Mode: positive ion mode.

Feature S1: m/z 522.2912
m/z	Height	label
175.1480	100.0	C13H19+
307.1903	65.2
289.1795	40.6
193.1587	30.3	C13H21O+
325.2010	19.1	C18H29O5+
271.1695	18.4	C18H23O2+
187.1485	17.6	C14H19+
133.0497	15.8	C5H9O4+
147.0655	15.3	C6H11O4+
173.1328	13.6	C13H17+
Likely formula C24H40O11 ([M+NH4]+, ion C24H44NO11+). Confidence 0.98. Observed at 242 s.

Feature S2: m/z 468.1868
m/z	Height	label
468.1861	100.0	C22H30NO10+ (precursor)
234.0758	46.4	C12H12NO4+
288.1227	33.5	C16H18NO4+
260.1279	20.3	C15H18NO3+
246.1121	12.5	C14H16NO3+
306.1333	10.0	C16H20NO5+
248.0918	4.7	C13H14NO4+
230.0808	4.7	C13H12NO3+
450.1744	1.5
85.0287	1.2
The ion is C22H30NO10+. Likely class: Quinolines and derivatives. Confidence 1.00. Observed at 244 s.

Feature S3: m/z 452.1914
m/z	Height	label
272.1278	100.0	C16H18NO3+
290.1384	69.1	C16H20NO4+
452.1899	40.8	C22H30NO9+ (precursor)
218.0809	15.8	C12H12NO3+
411.1921	9.9
Likely formula C22H29NO9 ([M+H]+, ion C22H30NO9+). Confidence 0.94. Observed at 236 s.

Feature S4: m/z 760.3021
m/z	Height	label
205.0857	100.0	C12H13O3+
265.1070	39.0	C14H17O5+
235.0966	31.5	C13H15O4+
217.0856	18.0	C13H13O3+
167.0701	17.1	C9H11O3+
401.1575	12.6
173.0590	12.3	C11H9O2+
383.1460	9.6
247.0960	7.1	C14H15O4+
330.1078	6.8
Neutral formula C34H46O18 ([M+NH4]+); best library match Eleutheroside E, SMILES COc1cc(C2OCC3C(c4cc(OC)c(OC5OC(CO)C(O)C(O)C5O)c(OC)c4)OCC23)cc(OC)c1OC1OC(CO)C(O)C(O)C1O. Isomers are not excluded. (Lignans, neolignans and related compounds / Lignan glycosides). Observed at 240 s.

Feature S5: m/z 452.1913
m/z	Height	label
272.1277	100.0	C16H18NO3+
290.1383	68.6	C16H20NO4+
452.1906	50.9	C22H30NO9+ (precursor)
218.0810	18.4	C12H12NO3+
411.1946	2.7
Likely formula C22H29NO9 ([M+H]+, ion C22H30NO9+). Confidence 0.94. Observed at 237 s.

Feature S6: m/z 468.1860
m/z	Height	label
468.1865	100.0	C22H30NO10+ (precursor)
288.1227	99.4	C16H18NO4+
306.1331	88.6	C16H20NO5+
246.1124	15.0	C14H16NO3+
218.0809	10.9	C12H12NO3+
234.0759	9.8	C12H12NO4+
260.1281	9.0	C15H18NO3+
422.1408	8.9
276.1222	8.6	C15H18NO4+
308.1096	8.0
Likely formula C22H29NO10 ([M+H]+, ion C22H30NO10+). Likely class: Quinolines and derivatives. Confidence 0.91. Observed at 241 s.

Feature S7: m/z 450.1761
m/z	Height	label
288.1226	100.0	C16H18NO4+
121.0649	13.0	C8H9O+
450.1822	7.1
409.1103	2.5
270.0738	2.5
The ion is C22H28NO9+. Confidence 0.91. Observed at 246 s.
Structure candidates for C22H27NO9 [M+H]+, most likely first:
- COc1ccc(CCC(=NO)c2c(O)cccc2OC2OC(CO)C(O)C(O)C2O)cc1 (0.25)
- COc1ccc(CNC(=O)c2cc(OC)ccc2OC2OC(CO)C(O)C(O)C2O)cc1 (0.03)
- none of these (0.72)

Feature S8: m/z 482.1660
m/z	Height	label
302.1018	100.0	C16H16NO5+
464.1547	19.0	C22H26NO10+ (loss of H2O)
320.1125	15.4	C16H18NO6+
248.0549	5.6	C12H10NO5+
482.1624	4.1	C22H28NO11+ (precursor)
The ion is C22H28NO11+. Confidence 0.99. Observed at 238 s.

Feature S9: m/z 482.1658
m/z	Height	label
302.1018	100.0	C16H16NO5+
464.1546	19.6	C22H26NO10+ (loss of H2O)
320.1126	16.2	C16H18NO6+
248.0550	5.4	C12H10NO5+
482.1603	3.9
The ion is C22H28NO11+. Confidence 0.99. Observed at 237 s.

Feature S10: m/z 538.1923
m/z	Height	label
207.0650	100.0	C11H11O4+
170.0810	55.3	C8H12NO3+
538.1913	39.7	C25H32NO12+ (precursor)
152.0703	34.4	C8H10NO2+
520.1811	26.2	C25H30NO11+ (loss of H2O)
332.1342	9.1	C14H22NO8+
175.0389	7.3	C10H7O3+
351.1072	6.6	C17H19O8+
106.0654	4.2	C7H8N+
340.1166	3.7
Likely formula C25H31NO12 ([M+H]+, ion C25H32NO12+). Confidence 0.99. Observed at 236 s.
Structure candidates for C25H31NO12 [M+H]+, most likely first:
- COc1cc(C=CC(=O)OCC2OC(OCc3cnc(C)c(O)c3CO)C(O)C(O)C2O)cc(OC)c1O (in silico) (0.19)
- none of these (0.81)

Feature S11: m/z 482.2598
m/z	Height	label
135.1168	100.0	C10H15+
107.0858	59.7	C8H11+
93.0703	47.0	C7H9+
145.0494	32.9	C6H9O4+
85.0289	31.6	C4H5O2+
133.0495	31.4	C5H9O4+
97.0287	26.0	C5H5O2+
73.0290	25.0	C3H5O2+
115.0391	22.5	C5H7O3+
127.0390	20.0	C6H7O3+
Likely formula C21H36O11 ([M+NH4]+, ion C21H40NO11+). Likely class: Prenol lipids. Confidence 1.00. Observed at 245 s.

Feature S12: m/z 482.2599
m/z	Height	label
135.1168	100.0	C10H15+
107.0858	61.4	C8H11+
93.0703	44.4	C7H9+
85.0289	35.0	C4H5O2+
145.0494	32.7	C6H9O4+
133.0495	31.5	C5H9O4+
97.0287	29.6	C5H5O2+
73.0290	28.8	C3H5O2+
115.0391	28.0	C5H7O3+
127.0390	20.4	C6H7O3+
Likely formula C21H36O11 ([M+NH4]+, ion C21H40NO11+). Likely class: Prenol lipids. Confidence 0.99. Observed at 244 s.

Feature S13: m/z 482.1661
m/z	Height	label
302.1019	100.0	C16H16NO5+
464.1548	19.5	C22H26NO10+ (loss of H2O)
320.1125	14.5	C16H18NO6+
248.0550	5.5	C12H10NO5+
482.1642	4.2	C22H28NO11+ (precursor)
The ion is C22H28NO11+. Confidence 0.99. Observed at 240 s.

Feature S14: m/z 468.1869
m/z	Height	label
468.1859	100.0	C22H30NO10+ (precursor)
234.0757	89.5	C12H12NO4+
288.1226	35.3	C16H18NO4+
306.1334	28.5	C16H20NO5+
260.1277	16.1	C15H18NO3+
246.1120	9.6	C14H16NO3+
248.0918	5.9	C13H14NO4+
450.1749	4.5
230.0814	4.5	C13H12NO3+
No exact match. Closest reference: sec-o-Glucosylhamaudol, Cc1cc(=O)c2c(O)c3c(cc2o1)OC(C)(C)C(OC1OC(CO)C(O)C(O)C1O)C3 ([M+H]+ 439.1599), shifted by +29.0265 (+CH3N). Formula C22H29NO10, [M+H]+. The scaffold is a hypothesis. Observed at 245 s.

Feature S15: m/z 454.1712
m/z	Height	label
292.1175	100.0	C15H18NO5+
454.1704	31.5	C21H28NO10+ (precursor)
274.1070	12.6	C15H16NO4+
220.0602	10.1	C11H10NO4+
152.0565	2.4
85.0289	2.0
Likely formula C21H27NO10 ([M+H]+, ion C21H28NO10+). Confidence 0.90. Observed at 240 s.

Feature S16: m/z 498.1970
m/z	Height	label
498.1968	100.0	C23H32NO11+ (precursor)
264.0862	56.1	C13H14NO5+
318.1336	35.3	C17H20NO5+
318.0968	25.0	C16H16NO6+
290.1384	18.4	C16H20NO4+
276.1230	15.9	C15H18NO4+
336.1442	8.4	C17H22NO6+
260.0907	6.7	C14H14NO4+
278.1012	3.8	C14H16NO5+
336.1064	3.7	C16H18NO7+
Likely formula C23H31NO11 ([M+H]+, ion C23H32NO11+). Confidence 0.98. Observed at 239 s.

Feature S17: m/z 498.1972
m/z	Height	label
264.0863	100.0	C13H14NO5+
498.1963	69.7	C23H32NO11+ (precursor)
318.1335	44.0	C17H20NO5+
318.0968	30.6	C16H16NO6+
336.1431	30.5	C17H22NO6+
290.1381	15.7	C16H20NO4+
260.0913	10.6	C14H14NO4+
276.1227	7.4	C15H18NO4+
336.1062	5.2
248.0911	5.0	C13H14NO4+
Likely formula C23H31NO11 ([M+H]+, ion C23H32NO11+). Confidence 0.97. Observed at 241 s.

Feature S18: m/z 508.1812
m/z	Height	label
242.1172	100.0	C15H16NO2+
260.1278	73.9	C15H18NO3+
508.1808	14.6	C24H30NO11+ (precursor)
188.0704	10.7	C11H10NO2+
The ion is C24H30NO11+. Likely class: Quinolines and derivatives. Confidence 0.98. Observed at 246 s.

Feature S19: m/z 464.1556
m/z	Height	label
302.1021	100.0	C16H16NO5+
302.1380	22.1	C17H20NO4+
267.1225	16.2	C14H19O5+
165.0546	16.1	C9H9O3+
464.1558	11.8	C22H26NO10+ (precursor)
249.1120	6.3	C14H17O4+
Best ion formula, uncertain: C22H26NO10+. Confidence 0.71. Observed at 239 s.

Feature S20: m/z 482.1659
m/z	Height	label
302.1021	100.0	C16H16NO5+
464.1554	20.9	C22H26NO10+ (loss of H2O)
320.1121	15.0	C16H18NO6+
482.1599	14.8
248.0556	5.8	C12H10NO5+
320.1862	3.0
320.1461	2.9
The ion is C22H28NO11+. Confidence 0.99. Observed at 241 s.

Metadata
Species: Ptelea trifoliata
Acquired on: Orbitrap Fusion
Sample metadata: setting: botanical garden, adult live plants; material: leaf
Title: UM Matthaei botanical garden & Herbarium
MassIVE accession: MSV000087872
